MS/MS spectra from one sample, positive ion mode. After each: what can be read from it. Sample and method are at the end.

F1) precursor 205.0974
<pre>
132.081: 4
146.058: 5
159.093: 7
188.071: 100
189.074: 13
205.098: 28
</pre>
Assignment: Ion formula C11H13N2O2+; adduct and structure open. Estimated probability 1.00. RT 0.8 min.
Fragment ions: 132.081 C9H10N+ loss of C2H3NO2; 159.093 C10H11N2+ loss of CH2O2; 188.071 C11H10NO2+ loss of NH3; 205.098 precursor

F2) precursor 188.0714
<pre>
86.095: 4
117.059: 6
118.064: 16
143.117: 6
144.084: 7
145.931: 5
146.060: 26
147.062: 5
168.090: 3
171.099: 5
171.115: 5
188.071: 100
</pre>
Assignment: Ion formula C11H10NO2+; adduct and structure open. Estimated probability 0.99. RT 0.8 min.
Fragment ions: 118.064 C8H8N+ loss of C3H2O2; 146.060 C9H8NO+ loss of C2H2O; 188.071 precursor

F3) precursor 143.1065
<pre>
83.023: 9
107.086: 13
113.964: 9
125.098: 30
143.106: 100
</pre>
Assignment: Ion C8H15O2+, likely [M+H]+ of C8H14O2; structure open. Estimated probability 0.91. RT 1.2 min.
Fragment ions: 107.086 C8H11+ loss of 2 H2O; 125.098 C8H13O+ loss of H2O; 143.106 precursor
Chance of each structure for C8H14O2 [M+H]+: gamma-Octanolactone, CCCCC1CCC(=O)O1: 0.21; CCCC1CCCC(=O)O1: 0.07; none of these: 0.72

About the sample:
Source: Homo sapiens
Instrument: maXis
Study design: Skin swabs from the faces of 6 volunteers were profiled by MS/MS before and during daily use of a facial cleanser. Samples came from several face locations at a washout baseline and at several times after first use and after 2 weeks of use. The design tests how the cleanser changes the skin chemistry over time.
Preparation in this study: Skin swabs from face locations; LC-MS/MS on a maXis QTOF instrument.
Sample metadata: material: facial skin swab; time: day 1, 0 hours after first use; treatment: Colgate facial cleanser
Title: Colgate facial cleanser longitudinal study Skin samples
